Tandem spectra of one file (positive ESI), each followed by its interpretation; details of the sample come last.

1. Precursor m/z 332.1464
intense (> 50 %)	105.033 [C7H5O+ benzoyl],149.059 [C9H9O2+ (piece *CCOC(=O)c1ccccc1)]
faint (≤ 15 %)	105.070 [C8H9+],106.033,150.062
[M+NH4]+ of C18H18O5: Diethylene glycol dibenzoate, O=C(OCCOCCOC(=O)c1ccccc1)c1ccccc1. Class: Benzene and substituted derivatives. Retention 777 s.
Chance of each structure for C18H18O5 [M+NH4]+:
- Diethylene glycol dibenzoate, O=C(OCCOCCOC(=O)c1ccccc1)c1ccccc1, p=0.95
- other, p=0.05

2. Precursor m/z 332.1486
intense (> 50 %)	105.033 [C7H5O+ benzoyl],149.059 [C9H9O2+ (piece *CCOC(=O)c1ccccc1)]
faint (≤ 15 %)	106.038,150.061,151.062,179.139,184.883
[M+NH4]+ of C18H18O5: Diethylene glycol dibenzoate, O=C(OCCOCCOC(=O)c1ccccc1)c1ccccc1. Class: Benzene and substituted derivatives. Retention 768 s.
Chance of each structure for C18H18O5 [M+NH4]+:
- Diethylene glycol dibenzoate, O=C(OCCOCCOC(=O)c1ccccc1)c1ccccc1, p=0.95
- other, p=0.05

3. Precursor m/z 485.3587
intense (> 50 %)	201.088 [C11H14NaO2+],485.359 [C29H50NaO4+ precursor]
faint (≤ 15 %)	97.061,101.111,123.115,134.099,202.091
Ion C29H50NaO4+, likely [M+Na]+ of C29H50O4; structure open. This ion alone may not settle the call. Retention 632 s.

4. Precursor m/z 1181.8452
intense (> 50 %)	411.362 [C29H47O+],591.424
moderate (15–50 %)	412.364,592.429
faint (≤ 15 %)	413.368,429.371 [C29H49O2+],593.429
Ion formula C70H117O14+; adduct and structure open. Class: Steroids and steroid derivatives. Retention 495 s.

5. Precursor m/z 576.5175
intense (> 50 %)	227.199 [C14H27O2+]
faint (≤ 15 %)	228.206,261.111,261.147,291.192,292.201,337.098,365.130
Ion C33H70NO6+, likely [M+NH4]+ of C33H66O6; structure open. Class: Fatty Acyls. Retention 693 s.
Chance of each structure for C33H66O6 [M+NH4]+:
- 2-[2-[2-(2-tridecoxyethoxy)ethoxy]ethoxy]ethyl dodecanoate, CCCCCCCCCCCCCOCCOCCOCCOCCOC(=O)CCCCCCCCCCC, p=0.51
- other, p=0.49

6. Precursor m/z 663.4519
intense (> 50 %)	495.264 [C30H40O4P+],551.327 [C34H48O4P+]
moderate (15–50 %)	439.202 [C26H32O4P+],496.271 [C30H41O4P+•],552.328,607.385,608.397 [C38H57O4P+•],663.453 [C42H64O4P+ precursor]
faint (≤ 15 %)	311.292,383.140 [C22H24O4P+]
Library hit: Tris(2,4-di-tert-butylphenyl)phosphate; C42H63O4P; [M+H]+; CC(C)(C)c1ccc(OP(=O)(Oc2ccc(C(C)(C)C)cc2C(C)(C)C)Oc2ccc(C(C)(C)C)cc2C(C)(C)C)c(C(C)(C)C)c1. (Organic acids and derivatives > Organic phosphoric acids and derivatives). Retention 756 s.

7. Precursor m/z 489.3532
intense (> 50 %)	233.115 [C12H18NaO3+]
moderate (15–50 %)	235.130 [C12H20NaO3+],487.356,489.353 [C28H50NaO5+ precursor]
faint (≤ 15 %)	143.107 [C8H15O2+],165.121,195.143,213.141,234.117,361.191
Ion C28H50NaO5+, likely [M+Na]+ of C28H50O5; structure open. Retention 585 s.

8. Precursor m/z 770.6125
intense (> 50 %)	262.252 [C18H32N+]
moderate (15–50 %)	263.259,485.290,572.537 [C38H70NO2+],573.537 [C42H69+],590.548 [C38H72NO3+],768.555
faint (≤ 15 %)	245.228,280.265,704.621
[M+H]+ of HexCer 38:2;O3, C44H83NO9. Retention 715 s.

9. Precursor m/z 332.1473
intense (> 50 %)	105.033 [C7H5O+ benzoyl],149.059 [C9H9O2+ (piece *CCOC(=O)c1ccccc1)]
moderate (15–50 %)	150.062
faint (≤ 15 %)	106.039
[M+NH4]+ of C18H18O5: Diethylene glycol dibenzoate, O=C(OCCOCCOC(=O)c1ccccc1)c1ccccc1. Class: Benzene and substituted derivatives. Retention 526 s.
Chance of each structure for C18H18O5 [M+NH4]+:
- Diethylene glycol dibenzoate, O=C(OCCOCCOC(=O)c1ccccc1)c1ccccc1, p=0.95
- other, p=0.05

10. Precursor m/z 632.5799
intense (> 50 %)	283.262 [C18H35O2+]
moderate (15–50 %)	284.265,317.170,629.470
faint (≤ 15 %)	319.187,345.201,347.217,630.480
Ion C37H78NO6+, likely [M+NH4]+ of C37H74O6; structure open. Class: Fatty Acyls. Retention 704 s.
Chance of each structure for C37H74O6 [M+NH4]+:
- CCCCCCCCCCCCCCCC(=O)OCCOCCOCCOCCOCCCCCCCCCCCCC, p=0.50
- other, p=0.50

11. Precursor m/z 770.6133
intense (> 50 %)	262.252 [C18H32N+]
moderate (15–50 %)	280.262 [C18H34NO+],572.537 [C38H70NO2+],590.549 [C38H72NO3+],768.588
faint (≤ 15 %)	245.229,250.253 [C17H32N+],263.252,573.544 [C35H73O5+],767.551
[M+H]+ of HexCer 38:2;O3, C44H83NO9. Retention 712 s.

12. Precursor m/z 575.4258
intense (> 50 %)	319.186 [C17H28NaO4+]
moderate (15–50 %)	317.172 [C17H26NaO4+],320.188,575.426 [C33H60NaO6+ precursor]
faint (≤ 15 %)	233.112,261.110,318.175,321.189,573.410
Ion C33H60NaO6+, likely [M+Na]+ of C33H60O6; structure open. Retention 618 s.

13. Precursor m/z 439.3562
intense (> 50 %)	439.355 [C30H47O2+ precursor]
moderate (15–50 %)	149.096 [C10H13O+]
faint (≤ 15 %)	95.086 [C7H11+],107.088,121.103,135.080 [C9H11O+],135.117 [C10H15+],215.178 [C16H23+],287.236 [C20H31O+],301.215 [C20H29O2+]
Ion formula C30H47O2+; adduct and structure open. Class: Prenol lipids. Retention 576 s.

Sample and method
Sample origin: Homo sapiens
Mass spectrometer: maXis
Study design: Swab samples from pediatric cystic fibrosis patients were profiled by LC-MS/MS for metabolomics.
Method: maXis LC-MS/MS
Clinical group: pediatric cystic fibrosis
Project: Pediatric CF samples
MassIVE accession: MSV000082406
